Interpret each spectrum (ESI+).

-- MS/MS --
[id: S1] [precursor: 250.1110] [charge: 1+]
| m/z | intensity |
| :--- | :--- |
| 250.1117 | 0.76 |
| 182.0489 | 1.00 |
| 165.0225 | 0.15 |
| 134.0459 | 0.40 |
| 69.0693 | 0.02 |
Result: Likely formula C11H15N5S ([M+H]+, ion C11H16N5S+). RT = 7.2 min.
Peaks: 134.0459 C5H4N5+ | 165.0225 C6H5N4S+ (loss of C5H11N) | 182.0489 C6H8N5S+ (loss of C5H8) | 250.1117 precursor
Chance of each structure for C11H15N5S [M+H]+: N-(3-methylbut-2-enyl)-2-methylsulfanyl-7H-purin-6-amine, CSc1nc(NCC=C(C)C)c2[nH]cnc2n1 0.34 | other 0.66

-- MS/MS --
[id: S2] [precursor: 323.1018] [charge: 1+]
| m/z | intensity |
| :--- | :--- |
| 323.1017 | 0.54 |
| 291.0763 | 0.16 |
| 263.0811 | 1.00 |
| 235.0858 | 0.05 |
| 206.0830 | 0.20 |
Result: Likely formula C18H14N2O4 ([M+H]+, ion C18H15N2O4+). RT = 8.3 min.
Peaks: 235.0858 C15H11N2O+ (loss of C3H4O3) | 263.0811 C16H11N2O2+ (loss of C2H4O2) | 291.0763 C17H11N2O3+ (loss of CH4O) | 323.1017 precursor

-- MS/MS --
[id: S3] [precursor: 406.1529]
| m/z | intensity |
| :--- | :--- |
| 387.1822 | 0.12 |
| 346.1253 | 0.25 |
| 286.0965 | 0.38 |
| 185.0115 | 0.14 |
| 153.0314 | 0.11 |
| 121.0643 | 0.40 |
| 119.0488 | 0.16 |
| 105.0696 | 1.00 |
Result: Not annotated. RT = 9.1 min

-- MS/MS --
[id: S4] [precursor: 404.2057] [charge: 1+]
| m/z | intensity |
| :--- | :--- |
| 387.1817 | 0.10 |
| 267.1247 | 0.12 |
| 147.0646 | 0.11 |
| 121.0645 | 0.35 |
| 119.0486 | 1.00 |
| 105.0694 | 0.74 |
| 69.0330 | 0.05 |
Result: Likely formula C22H26O6 ([M+NH4]+, ion C22H30NO6+). RT = 9.2 min.
Peaks: 69.0330 C4H5O+ | 105.0694 C8H9+ | 119.0486 C8H7O+ | 121.0645 C8H9O+ | 147.0646 C6H11O4+ | 387.1817 C22H27O6+ (loss of NH3)
Chance of each structure for C22H26O6 [M+NH4]+: Cc1ccc(C2OC3COC(c4ccc(C)cc4)OC3C(C(O)CO)O2)cc1 0.38 | Cc1ccc(C2OCC(C(O)C(O)C3COC(c4ccc(C)cc4)O3)O2)cc1 0.07 | Cc1ccccc1C1OC2COC(c3ccccc3C)OC2C(C(O)CO)O1 0.04 | Cc1ccc(C2OCC(C3OC(c4ccc(C)cc4)OC3C(O)CO)O2)cc1 0.04 | Cc1cccc(C2OC3COC(c4cccc(C)c4)OC3C(C(O)CO)O2)c1 0.03 | other 0.44

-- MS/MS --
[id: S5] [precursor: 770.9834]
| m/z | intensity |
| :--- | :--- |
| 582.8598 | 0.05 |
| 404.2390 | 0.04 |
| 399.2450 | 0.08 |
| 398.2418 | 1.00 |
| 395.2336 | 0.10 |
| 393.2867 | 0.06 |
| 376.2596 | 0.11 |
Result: No confident match or formula. RT = 9.6 min

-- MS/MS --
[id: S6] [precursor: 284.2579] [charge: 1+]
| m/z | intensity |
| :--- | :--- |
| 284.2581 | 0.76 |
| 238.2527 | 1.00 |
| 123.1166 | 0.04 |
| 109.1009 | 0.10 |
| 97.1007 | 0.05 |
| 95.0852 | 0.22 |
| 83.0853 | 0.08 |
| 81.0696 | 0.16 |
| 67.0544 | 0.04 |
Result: Likely formula C17H33NO2 ([M+H]+, ion C17H34NO2+). RT = 10.6 min.
Peaks: 81.0696 C6H9+ | 83.0853 C6H11+ | 95.0852 C7H11+ | 97.1007 C7H13+ | 109.1009 C8H13+ | 238.2527 C16H32N+ (loss of CH2O2) | 284.2581 precursor
Chance of each structure for C17H33NO2 [M+H]+: CCCCCCCCCCCC1CCCC(C(=O)O)N1 (in silico) 0.09 | CCCCCCC=CCCCCCCCC(N)C(=O)O (in silico) 0.08 | 5-dodecylpyrrolidine-2-carboxylic acid, CCCCCCCCCCCCC1CCC(C(=O)O)N1 0.08 | other 0.75

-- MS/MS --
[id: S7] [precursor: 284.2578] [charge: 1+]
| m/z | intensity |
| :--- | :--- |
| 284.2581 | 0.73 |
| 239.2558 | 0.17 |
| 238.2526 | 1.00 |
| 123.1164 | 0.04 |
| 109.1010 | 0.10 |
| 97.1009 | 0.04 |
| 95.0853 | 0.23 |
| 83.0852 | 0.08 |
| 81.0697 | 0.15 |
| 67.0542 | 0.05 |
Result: Likely formula C17H33NO2 ([M+H]+, ion C17H34NO2+). RT = 10.6 min.
Peaks: 67.0542 C5H7+ | 81.0697 C6H9+ | 83.0852 C6H11+ | 95.0853 C7H11+ | 97.1009 C7H13+ | 109.1010 C8H13+ | 238.2526 C16H32N+ (loss of CH2O2) | 284.2581 precursor
Chance of each structure for C17H33NO2 [M+H]+: CCCCCCCCCCCC1CCCC(C(=O)O)N1 (in silico) 0.09 | CCCCCCC=CCCCCCCCC(N)C(=O)O (in silico) 0.08 | 5-dodecylpyrrolidine-2-carboxylic acid, CCCCCCCCCCCCC1CCC(C(=O)O)N1 0.08 | other 0.75

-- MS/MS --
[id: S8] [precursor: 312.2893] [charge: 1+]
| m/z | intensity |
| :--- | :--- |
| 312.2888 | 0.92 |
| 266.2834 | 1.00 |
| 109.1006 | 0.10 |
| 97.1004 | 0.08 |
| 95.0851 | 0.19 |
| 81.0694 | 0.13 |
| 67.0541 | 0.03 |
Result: Likely formula C19H37NO2 ([M+H]+, ion C19H38NO2+). RT = 11.9 min.
Peaks: 81.0694 C6H9+ | 95.0851 C7H11+ | 97.1004 C7H13+ | 109.1006 C8H13+ | 266.2834 C18H36N+ (loss of CH2O2) | 312.2888 precursor

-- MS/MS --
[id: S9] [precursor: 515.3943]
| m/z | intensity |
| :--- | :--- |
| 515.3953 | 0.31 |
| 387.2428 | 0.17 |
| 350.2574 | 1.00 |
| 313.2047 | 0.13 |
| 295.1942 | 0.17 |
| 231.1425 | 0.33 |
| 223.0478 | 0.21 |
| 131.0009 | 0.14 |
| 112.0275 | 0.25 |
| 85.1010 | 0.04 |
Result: Unknown. RT = 14.6 min

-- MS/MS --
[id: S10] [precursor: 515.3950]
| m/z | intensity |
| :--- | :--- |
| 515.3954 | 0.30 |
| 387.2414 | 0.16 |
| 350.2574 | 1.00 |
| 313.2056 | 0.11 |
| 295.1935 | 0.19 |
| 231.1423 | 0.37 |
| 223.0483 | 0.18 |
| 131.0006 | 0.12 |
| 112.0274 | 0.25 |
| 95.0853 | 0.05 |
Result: No confident match or formula. RT = 14.7 min

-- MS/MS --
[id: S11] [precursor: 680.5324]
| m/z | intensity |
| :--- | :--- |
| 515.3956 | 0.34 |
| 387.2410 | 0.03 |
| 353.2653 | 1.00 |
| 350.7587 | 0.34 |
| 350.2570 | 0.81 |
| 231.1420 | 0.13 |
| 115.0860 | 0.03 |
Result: Unknown. RT = 14.7 min

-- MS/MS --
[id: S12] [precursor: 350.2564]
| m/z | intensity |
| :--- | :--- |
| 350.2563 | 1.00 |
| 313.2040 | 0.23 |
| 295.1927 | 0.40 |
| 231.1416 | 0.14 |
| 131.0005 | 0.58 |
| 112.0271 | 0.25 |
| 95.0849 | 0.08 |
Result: Not annotated. RT = 14.7 min

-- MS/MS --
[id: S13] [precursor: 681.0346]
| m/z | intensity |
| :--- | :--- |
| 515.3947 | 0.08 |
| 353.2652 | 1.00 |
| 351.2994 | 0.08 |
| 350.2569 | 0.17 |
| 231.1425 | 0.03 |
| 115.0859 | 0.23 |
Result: Not annotated. RT = 14.7 min

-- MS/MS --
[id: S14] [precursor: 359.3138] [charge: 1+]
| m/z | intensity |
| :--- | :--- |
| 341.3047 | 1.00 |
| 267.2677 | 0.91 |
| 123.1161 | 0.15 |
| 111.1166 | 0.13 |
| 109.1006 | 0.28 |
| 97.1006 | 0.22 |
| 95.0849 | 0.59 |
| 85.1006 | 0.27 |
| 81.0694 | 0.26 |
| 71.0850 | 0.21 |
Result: Level 3: C21H42O4 | [M+H]+ | MG 18:0 or isomer. The spectrum gives chain length, not branching or attachment site. RT = 16.2 min.
Peaks: 71.0850 C5H11+ | 81.0694 C6H9+ | 85.1006 C6H13+ | 95.0849 C7H11+ | 97.1006 C7H13+ | 109.1006 C8H13+ | 111.1166 C8H15+ | 123.1161 C9H15+ | 267.2677 C18H35O+ (loss of C3H8O3) | 341.3047 C21H41O3+ (loss of H2O)

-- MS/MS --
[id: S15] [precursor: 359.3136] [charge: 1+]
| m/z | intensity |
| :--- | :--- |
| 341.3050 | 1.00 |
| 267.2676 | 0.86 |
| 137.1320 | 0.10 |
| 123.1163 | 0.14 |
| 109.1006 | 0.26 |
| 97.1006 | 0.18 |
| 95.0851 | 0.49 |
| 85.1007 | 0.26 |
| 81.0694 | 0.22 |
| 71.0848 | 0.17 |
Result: Tentative: MG 18:0 (C21H42O4, [M+H]+). The spectrum gives chain length, not branching or attachment site. RT = 16.3 min.
Peaks: 71.0848 C5H11+ | 81.0694 C6H9+ | 85.1007 C6H13+ | 95.0851 C7H11+ | 97.1006 C7H13+ | 109.1006 C8H13+ | 123.1163 C9H15+ | 137.1320 C10H17+ | 267.2676 C18H35O+ (loss of C3H8O3) | 341.3050 C21H41O3+ (loss of H2O)

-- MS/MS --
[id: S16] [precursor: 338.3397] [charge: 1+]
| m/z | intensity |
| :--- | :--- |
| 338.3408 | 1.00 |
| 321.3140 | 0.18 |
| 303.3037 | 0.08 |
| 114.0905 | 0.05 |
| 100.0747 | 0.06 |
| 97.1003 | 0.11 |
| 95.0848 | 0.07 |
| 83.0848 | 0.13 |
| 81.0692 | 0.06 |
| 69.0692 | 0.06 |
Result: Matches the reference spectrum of FA 22:1 amide: C22H43NO, ion [M+H]+. The chain is known only by its carbons and double bonds. RT = 17.8 min.
Peaks: 69.0692 C5H9+ | 81.0692 C6H9+ | 83.0848 C6H11+ | 95.0848 C7H11+ | 97.1003 C7H13+ | 100.0747 C5H10NO+ | 114.0905 C6H12NO+ | 303.3037 C22H39+ (loss of H2O + NH3) | 321.3140 C22H41O+ (loss of NH3) | 338.3408 precursor

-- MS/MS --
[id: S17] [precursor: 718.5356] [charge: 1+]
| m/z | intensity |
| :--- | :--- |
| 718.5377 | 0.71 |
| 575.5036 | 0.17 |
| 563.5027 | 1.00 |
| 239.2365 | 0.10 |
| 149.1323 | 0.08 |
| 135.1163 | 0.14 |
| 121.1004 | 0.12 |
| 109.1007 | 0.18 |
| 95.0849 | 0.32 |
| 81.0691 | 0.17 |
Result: Ion formula C39H77NO8P+; adduct and structure open. RT = 18.6 min.
Peaks: 81.0691 C6H9+ | 95.0849 C7H11+ | 109.1007 C8H13+ | 121.1004 C9H13+ | 135.1163 C10H15+ | 149.1323 C11H17+ | 239.2365 C16H31O+ | 563.5027 C36H67O4+ | 575.5036 C37H67O4+ | 718.5377 precursor

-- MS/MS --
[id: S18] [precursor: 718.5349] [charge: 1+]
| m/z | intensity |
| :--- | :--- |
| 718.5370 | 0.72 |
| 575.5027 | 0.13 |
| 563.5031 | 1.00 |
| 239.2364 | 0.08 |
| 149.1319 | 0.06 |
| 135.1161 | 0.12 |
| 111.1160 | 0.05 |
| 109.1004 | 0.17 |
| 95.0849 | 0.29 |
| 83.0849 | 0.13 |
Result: Ion formula C39H77NO8P+; adduct and structure open. RT = 18.8 min.
Peaks: 83.0849 C6H11+ | 95.0849 C7H11+ | 109.1004 C8H13+ | 111.1160 C8H15+ | 135.1161 C10H15+ | 149.1319 C11H17+ | 239.2364 C16H31O+ | 563.5031 C36H67O4+ | 575.5027 C37H67O4+ | 718.5370 precursor

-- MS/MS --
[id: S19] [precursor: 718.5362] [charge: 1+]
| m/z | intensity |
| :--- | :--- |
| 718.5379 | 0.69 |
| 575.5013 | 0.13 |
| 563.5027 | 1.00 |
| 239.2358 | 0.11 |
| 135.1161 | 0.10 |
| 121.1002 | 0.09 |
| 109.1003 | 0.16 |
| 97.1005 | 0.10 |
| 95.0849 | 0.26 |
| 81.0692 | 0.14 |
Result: Ion formula C39H77NO8P+; adduct and structure open. RT = 18.8 min.
Peaks: 81.0692 C6H9+ | 95.0849 C7H11+ | 97.1005 C7H13+ | 109.1003 C8H13+ | 121.1002 C9H13+ | 135.1161 C10H15+ | 239.2358 C16H31O+ | 563.5027 C36H67O4+ | 575.5013 C37H67O4+ | 718.5379 precursor

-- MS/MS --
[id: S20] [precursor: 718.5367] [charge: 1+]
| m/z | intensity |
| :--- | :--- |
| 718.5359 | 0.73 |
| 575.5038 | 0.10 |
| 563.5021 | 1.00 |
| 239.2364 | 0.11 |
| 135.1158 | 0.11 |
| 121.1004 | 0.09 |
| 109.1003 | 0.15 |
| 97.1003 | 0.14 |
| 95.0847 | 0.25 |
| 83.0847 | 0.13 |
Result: Ion formula C39H77NO8P+; adduct and structure open. RT = 18.8 min.
Peaks: 83.0847 C6H11+ | 95.0847 C7H11+ | 97.1003 C7H13+ | 109.1003 C8H13+ | 121.1004 C9H13+ | 135.1158 C10H15+ | 239.2364 C16H31O+ | 563.5021 C36H67O4+ | 575.5038 C37H67O4+ | 718.5359 precursor

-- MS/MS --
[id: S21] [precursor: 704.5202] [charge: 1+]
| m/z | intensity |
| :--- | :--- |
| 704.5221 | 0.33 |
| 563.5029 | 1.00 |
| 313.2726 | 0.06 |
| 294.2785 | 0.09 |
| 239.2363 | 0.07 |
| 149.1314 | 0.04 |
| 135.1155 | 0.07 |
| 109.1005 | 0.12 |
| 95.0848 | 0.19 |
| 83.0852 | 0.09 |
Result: PE 33:1, C38H74NO8P, [M+H]+; phosphatidylethanolamine by its class-specific fragments. Only the total of carbons and double bonds is known. RT = 18.9 min.
Peaks: 83.0852 C6H11+ | 95.0848 C7H11+ | 109.1005 C8H13+ | 135.1155 C10H15+ | 239.2363 C16H31O+ | 294.2785 C19H36NO+ | 313.2726 C19H37O3+ | 563.5029 C36H67O4+ | 704.5221 precursor

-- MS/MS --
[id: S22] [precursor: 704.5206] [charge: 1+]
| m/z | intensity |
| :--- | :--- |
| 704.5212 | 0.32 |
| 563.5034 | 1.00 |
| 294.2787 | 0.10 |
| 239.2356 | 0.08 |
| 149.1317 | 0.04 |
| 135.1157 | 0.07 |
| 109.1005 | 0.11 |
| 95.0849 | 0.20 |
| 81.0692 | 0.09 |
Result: PE 33:1, C38H74NO8P, [M+H]+; phosphatidylethanolamine by its class-specific fragments. RT = 18.9 min.
Peaks: 81.0692 C6H9+ | 95.0849 C7H11+ | 109.1005 C8H13+ | 135.1157 C10H15+ | 239.2356 C16H31O+ | 294.2787 C19H36NO+ | 563.5034 C36H67O4+ | 704.5212 precursor

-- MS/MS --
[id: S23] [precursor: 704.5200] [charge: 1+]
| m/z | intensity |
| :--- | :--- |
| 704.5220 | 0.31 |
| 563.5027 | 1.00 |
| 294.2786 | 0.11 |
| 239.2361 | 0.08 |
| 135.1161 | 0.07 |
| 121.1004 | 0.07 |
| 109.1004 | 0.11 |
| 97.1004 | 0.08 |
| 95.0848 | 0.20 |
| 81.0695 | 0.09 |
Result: phosphatidylethanolamine; PE 33:1; C38H74NO8P; [M+H]+. Sum composition; the individual chains are not resolved. RT = 19.1 min.
Peaks: 81.0695 C6H9+ | 95.0848 C7H11+ | 97.1004 C7H13+ | 109.1004 C8H13+ | 121.1004 C9H13+ | 135.1161 C10H15+ | 239.2361 C16H31O+ | 294.2786 C19H36NO+ | 563.5027 C36H67O4+ | 704.5220 precursor

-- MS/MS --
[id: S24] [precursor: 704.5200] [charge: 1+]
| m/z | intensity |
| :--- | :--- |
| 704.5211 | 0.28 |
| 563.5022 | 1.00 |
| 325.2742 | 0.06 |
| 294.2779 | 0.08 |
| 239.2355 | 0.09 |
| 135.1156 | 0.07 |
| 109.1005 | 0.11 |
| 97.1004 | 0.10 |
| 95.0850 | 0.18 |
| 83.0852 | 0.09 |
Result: Fragments are those of a phosphatidylethanolamine. Mass fits PE 33:1, C38H74NO8P, as [M+H]+. RT = 19.2 min.
Peaks: 83.0852 C6H11+ | 95.0850 C7H11+ | 97.1004 C7H13+ | 109.1005 C8H13+ | 135.1156 C10H15+ | 239.2355 C16H31O+ | 294.2779 C19H36NO+ | 563.5022 C36H67O4+ | 704.5211 precursor

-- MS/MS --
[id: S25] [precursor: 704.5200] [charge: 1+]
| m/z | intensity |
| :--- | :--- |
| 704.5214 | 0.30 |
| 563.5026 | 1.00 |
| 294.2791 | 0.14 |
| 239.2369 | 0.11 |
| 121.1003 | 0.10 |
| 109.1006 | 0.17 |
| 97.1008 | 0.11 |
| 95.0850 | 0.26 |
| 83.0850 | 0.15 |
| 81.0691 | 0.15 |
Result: Lipid: PE 33:1 (C38H74NO8P, [M+H]+). RT = 19.4 min.
Peaks: 81.0691 C6H9+ | 83.0850 C6H11+ | 95.0850 C7H11+ | 97.1008 C7H13+ | 109.1006 C8H13+ | 121.1003 C9H13+ | 239.2369 C16H31O+ | 294.2791 C19H36NO+ | 563.5026 C36H67O4+ | 704.5214 precursor

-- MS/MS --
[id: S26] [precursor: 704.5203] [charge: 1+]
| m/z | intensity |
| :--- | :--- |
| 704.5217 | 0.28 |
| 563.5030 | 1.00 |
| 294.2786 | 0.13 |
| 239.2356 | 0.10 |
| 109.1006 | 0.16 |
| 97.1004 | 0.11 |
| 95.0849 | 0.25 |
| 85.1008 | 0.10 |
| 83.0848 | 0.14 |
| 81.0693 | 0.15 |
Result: Fragments are those of a phosphatidylethanolamine. Mass fits PE 33:1, C38H74NO8P, as [M+H]+. Sum composition; the individual chains are not resolved. RT = 19.4 min.
Peaks: 81.0693 C6H9+ | 83.0848 C6H11+ | 85.1008 C6H13+ | 95.0849 C7H11+ | 97.1004 C7H13+ | 109.1006 C8H13+ | 239.2356 C16H31O+ | 294.2786 C19H36NO+ | 563.5030 C36H67O4+ | 704.5217 precursor

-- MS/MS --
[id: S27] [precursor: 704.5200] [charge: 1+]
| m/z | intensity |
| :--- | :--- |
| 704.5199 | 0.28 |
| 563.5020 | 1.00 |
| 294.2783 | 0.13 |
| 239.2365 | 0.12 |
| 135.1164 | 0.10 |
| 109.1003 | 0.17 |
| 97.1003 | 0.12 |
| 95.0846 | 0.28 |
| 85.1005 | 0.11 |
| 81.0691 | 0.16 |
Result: PE 33:1, C38H74NO8P, [M+H]+; phosphatidylethanolamine by its class-specific fragments. Only the total of carbons and double bonds is known. RT = 19.6 min.
Peaks: 81.0691 C6H9+ | 85.1005 C6H13+ | 95.0846 C7H11+ | 97.1003 C7H13+ | 109.1003 C8H13+ | 135.1164 C10H15+ | 239.2365 C16H31O+ | 294.2783 C19H36NO+ | 563.5020 C36H67O4+ | 704.5199 precursor

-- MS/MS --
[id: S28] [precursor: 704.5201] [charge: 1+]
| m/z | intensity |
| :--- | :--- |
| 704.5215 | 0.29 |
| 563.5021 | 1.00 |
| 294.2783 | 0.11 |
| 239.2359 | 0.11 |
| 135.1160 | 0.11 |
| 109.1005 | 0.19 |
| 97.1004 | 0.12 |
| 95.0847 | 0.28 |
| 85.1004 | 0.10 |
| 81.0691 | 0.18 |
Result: Fragments are those of a phosphatidylethanolamine. Mass fits PE 33:1, C38H74NO8P, as [M+H]+. RT = 19.7 min.
Peaks: 81.0691 C6H9+ | 85.1004 C6H13+ | 95.0847 C7H11+ | 97.1004 C7H13+ | 109.1005 C8H13+ | 135.1160 C10H15+ | 239.2359 C16H31O+ | 294.2783 C19H36NO+ | 563.5021 C36H67O4+ | 704.5215 precursor

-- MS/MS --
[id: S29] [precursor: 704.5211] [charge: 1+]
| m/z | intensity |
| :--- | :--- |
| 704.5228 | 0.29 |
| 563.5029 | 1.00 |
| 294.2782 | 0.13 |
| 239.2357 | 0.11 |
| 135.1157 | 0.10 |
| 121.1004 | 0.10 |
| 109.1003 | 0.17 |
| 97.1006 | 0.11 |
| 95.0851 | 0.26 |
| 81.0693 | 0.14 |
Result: phosphatidylethanolamine; PE 33:1; C38H74NO8P; [M+H]+. Only the total of carbons and double bonds is known. RT = 19.9 min.
Peaks: 81.0693 C6H9+ | 95.0851 C7H11+ | 97.1006 C7H13+ | 109.1003 C8H13+ | 121.1004 C9H13+ | 135.1157 C10H15+ | 239.2357 C16H31O+ | 294.2782 C19H36NO+ | 563.5029 C36H67O4+ | 704.5228 precursor

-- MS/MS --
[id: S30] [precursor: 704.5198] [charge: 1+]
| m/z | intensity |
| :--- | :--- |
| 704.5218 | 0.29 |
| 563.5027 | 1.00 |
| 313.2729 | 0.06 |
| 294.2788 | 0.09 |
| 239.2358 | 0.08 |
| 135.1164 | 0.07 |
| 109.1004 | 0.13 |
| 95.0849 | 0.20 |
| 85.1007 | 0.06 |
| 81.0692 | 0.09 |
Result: phosphatidylethanolamine; PE 33:1; C38H74NO8P; [M+H]+. RT = 20.0 min.
Peaks: 81.0692 C6H9+ | 85.1007 C6H13+ | 95.0849 C7H11+ | 109.1004 C8H13+ | 135.1164 C10H15+ | 239.2358 C16H31O+ | 294.2788 C19H36NO+ | 313.2729 C19H37O3+ | 563.5027 C36H67O4+ | 704.5218 precursor

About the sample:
Organism or sample type: Burkholderia cenocepacia
MS platform: impact II
Preparation in this study: Cultures extracted by ethyl acetate liquid-liquid or C18 SPE; dried extracts in 80% MeOH; Kinetex C18 UHPLC, water/MeCN with formic acid, Bruker Impact II Qq-TOF, positive ESI, data-dependent MS/MS.
Sample: time: 48 h; strain: C5424; treatment: vehicle (DMSO); medium: LB; extract: ethyl acetate liquid-liquid
Data set: Burkholderia trimethoprim SCFM2vsLB
Keywords: Burkholderia cenocepacia, artificial CF sputum media, trimethoprim
